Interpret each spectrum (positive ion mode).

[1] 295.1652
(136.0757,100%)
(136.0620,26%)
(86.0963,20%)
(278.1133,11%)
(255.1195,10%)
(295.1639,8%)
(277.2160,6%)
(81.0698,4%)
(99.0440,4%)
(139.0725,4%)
Likely formula C15H22N2O4 ([M+H]+, ion C15H23N2O4+). Class: Carboxylic acids and derivatives. (p = 0.97). Eluted at 1.4 min.
Assigned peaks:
  295.1639: C15H23N2O4+ (precursor)
  136.0757: C8H10NO+
  136.0620: C7H8N2O+•
  99.0440: C5H7O2+
  86.0963: C5H12N+
  81.0698: C6H9+

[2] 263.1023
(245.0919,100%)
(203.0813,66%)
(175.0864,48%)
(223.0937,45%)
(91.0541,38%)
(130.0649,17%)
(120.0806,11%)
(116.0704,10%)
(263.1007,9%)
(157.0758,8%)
Likely formula C13H14N2O4 ([M+H]+, ion C13H15N2O4+). Class: Carboxylic acids and derivatives. (p = 0.98). Eluted at 1.6 min.
Assigned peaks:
  263.1007: C13H15N2O4+ (precursor)
  245.0919: C13H13N2O3+ loss of H2O
  203.0813: C11H11N2O2+ loss of C2H4O2
  175.0864: C10H11N2O+ loss of C3H4O3
  157.0758: C10H9N2+
  130.0649: C9H8N+
  120.0806: C8H10N+
  116.0704: C5H10NO2+
  91.0541: C7H7+
Candidates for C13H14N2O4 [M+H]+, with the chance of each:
  O=C(O)CC1NC(=O)C(Cc2ccccc2)NC1=O (46%)
  not listed (54%)

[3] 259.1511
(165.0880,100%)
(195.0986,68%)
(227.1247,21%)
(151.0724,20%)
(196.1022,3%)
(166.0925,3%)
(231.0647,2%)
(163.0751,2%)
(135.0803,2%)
Likely formula C9H18N6O3 ([M+H]+, ion C9H19N6O3+). Class: Triazines. (p = 0.97). Eluted at 1.6 min.
Assigned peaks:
  227.1247: C8H15N6O2+ loss of CH4O
  195.0986: C7H11N6O+ loss of C2H8O2
  165.0880: C6H9N6+ loss of C3H10O3
Candidates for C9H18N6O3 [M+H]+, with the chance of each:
  COCNc1nc(NCOC)nc(NCOC)n1 (45%)
  COCNc1nc(N)nc(N(COC)COC)n1 (24%)
  not listed (31%)

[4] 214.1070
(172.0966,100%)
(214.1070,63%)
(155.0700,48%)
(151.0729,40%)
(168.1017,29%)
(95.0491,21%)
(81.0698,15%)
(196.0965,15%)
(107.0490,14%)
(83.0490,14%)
The ion is C10H16NO4+. (p = 1.00). Eluted at 1.6 min.
Assigned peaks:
  214.1070: C10H16NO4+ (precursor)
  196.0965: C10H14NO3+ loss of H2O
  172.0966: C8H14NO3+ loss of C2H2O
  168.1017: C9H14NO2+ loss of CH2O2
  155.0700: C8H11O3+ loss of C2H5NO
  107.0490: C7H7O+
  95.0491: C6H7O+
  83.0490: C5H7O+
  81.0698: C6H9+

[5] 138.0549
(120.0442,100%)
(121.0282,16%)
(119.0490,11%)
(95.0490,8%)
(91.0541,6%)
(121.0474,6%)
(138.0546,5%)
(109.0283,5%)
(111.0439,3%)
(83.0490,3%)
The ion is C7H8NO2+. (p = 1.00). Eluted at 1.6 min.
Assigned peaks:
  138.0546: C7H8NO2+ (precursor)
  121.0282: C7H5O2+ loss of NH3
  120.0442: C7H6NO+ loss of H2O
  109.0283: C6H5O2+ loss of CH3N
  95.0490: C6H7O+ loss of HNCO

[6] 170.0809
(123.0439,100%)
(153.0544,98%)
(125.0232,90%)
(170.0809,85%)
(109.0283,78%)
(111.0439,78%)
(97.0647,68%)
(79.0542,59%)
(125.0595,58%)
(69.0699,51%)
The ion is C8H12NO3+. (p = 1.00). Eluted at 1.3 min.
Assigned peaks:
  170.0809: C8H12NO3+ (precursor)
  153.0544: C8H9O3+ loss of NH3
  125.0595: C7H9O2+ loss of CH3NO
  125.0232: C6H5O3+ loss of C2H7N
  123.0439: C7H7O2+ loss of CH5NO
  111.0439: C6H7O2+ loss of C2H5NO
  109.0283: C6H5O2+ loss of C2H7NO
  97.0647: C6H9O+ loss of C2H3NO2
  79.0542: C6H7+ loss of C2H5NO3
  69.0699: C5H9+

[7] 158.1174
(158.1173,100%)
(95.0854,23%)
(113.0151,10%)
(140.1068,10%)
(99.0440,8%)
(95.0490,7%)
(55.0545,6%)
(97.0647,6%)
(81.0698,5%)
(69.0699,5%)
The ion is C8H16NO2+. (p = 0.99). Eluted at 1.5 min.
Assigned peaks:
  158.1173: C8H16NO2+ (precursor)
  140.1068: C8H14NO+ loss of H2O
  99.0440: C5H7O2+ loss of C3H9N
  97.0647: C6H9O+ loss of C2H7NO
  95.0854: C7H11+ loss of CH5NO2
  95.0490: C6H7O+ loss of C2H9NO
  81.0698: C6H9+ loss of C2H7NO2
  69.0699: C5H9+ loss of C3H7NO2
  55.0545: C4H7+

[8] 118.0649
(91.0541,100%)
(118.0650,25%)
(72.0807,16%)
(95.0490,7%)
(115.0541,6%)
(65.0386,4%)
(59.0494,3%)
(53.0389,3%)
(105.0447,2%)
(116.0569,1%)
The ion is C8H8N+. (p = 1.00). Eluted at 1.5 min.
Assigned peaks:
  118.0650: C8H8N+ (precursor)
  91.0541: C7H7+ loss of HCN

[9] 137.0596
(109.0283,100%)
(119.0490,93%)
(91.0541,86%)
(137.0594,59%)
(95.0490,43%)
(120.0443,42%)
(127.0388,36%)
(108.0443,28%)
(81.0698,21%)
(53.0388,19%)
The ion is C8H9O2+. (p = 1.00). Eluted at 1.4 min.
Assigned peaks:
  137.0594: C8H9O2+ (precursor)
  119.0490: C8H7O+ loss of H2O
  109.0283: C6H5O2+ loss of C2H4
  95.0490: C6H7O+ loss of C2H2O
  91.0541: C7H7+ loss of CH2O2
  81.0698: C6H9+ loss of C2O2
  53.0388: C4H5+ loss of C4H4O2

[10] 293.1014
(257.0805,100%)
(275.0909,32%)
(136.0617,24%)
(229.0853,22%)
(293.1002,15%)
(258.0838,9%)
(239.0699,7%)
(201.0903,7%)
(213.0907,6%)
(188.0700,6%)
Level 3: C15H16O6 | [M+H]+ | Altenuene or isomer | COc1cc(O)c2c(c1)C1=CC(O)C(O)CC1(C)OC2=O. Compound class: Benzopyrans. Eluted at 1.4 min.
Assigned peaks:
  293.1002: C15H17O6+ (precursor)
  275.0909: C15H15O5+ loss of H2O
  257.0805: C15H13O4+ loss of 2 H2O
  239.0699: C15H11O3+ loss of 3 H2O
  229.0853: C14H13O3+ loss of CH2O2 + H2O
  213.0907: C14H13O2+ loss of CH4O4
  201.0903: C13H13O2+ loss of C2H4O4

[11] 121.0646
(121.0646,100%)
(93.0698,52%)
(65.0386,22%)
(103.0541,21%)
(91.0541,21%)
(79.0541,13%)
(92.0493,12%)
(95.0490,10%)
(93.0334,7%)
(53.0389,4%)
The ion is C8H9O+. Class: Benzene and substituted derivatives. (p = 1.00). Eluted at 1.6 min.
Assigned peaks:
  121.0646: C8H9O+ (precursor)
  103.0541: C8H7+ loss of H2O
  95.0490: C6H7O+ loss of C2H2
  93.0698: C7H9+ loss of CO
  93.0334: C6H5O+ loss of C2H4
  91.0541: C7H7+ loss of CH2O
  79.0541: C6H7+ loss of C2H2O
  65.0386: C5H5+ loss of C3H4O
  53.0389: C4H5+ loss of C4H4O

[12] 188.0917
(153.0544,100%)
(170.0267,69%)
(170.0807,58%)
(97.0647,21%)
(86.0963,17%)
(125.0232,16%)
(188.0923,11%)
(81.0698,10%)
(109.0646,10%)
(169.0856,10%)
The ion is C8H14NO4+. (p = 0.97). Eluted at 1.3 min.
Assigned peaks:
  188.0923: C8H14NO4+ (precursor)
  170.0807: C8H12NO3+ loss of H2O
  153.0544: C8H9O3+ loss of H2O + NH3
  125.0232: C6H5O3+ loss of C2H9NO
  109.0646: C7H9O+ loss of CH5NO3
  97.0647: C6H9O+ loss of C2H5NO3
  81.0698: C6H9+

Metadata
Mass spectrometer: Q Exactive
Study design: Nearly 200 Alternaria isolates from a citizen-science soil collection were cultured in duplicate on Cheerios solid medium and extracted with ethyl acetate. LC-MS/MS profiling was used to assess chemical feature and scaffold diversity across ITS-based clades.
Run type: pooled QC
Method: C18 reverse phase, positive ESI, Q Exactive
Study: Chemical and Genetic Fungal Diversity
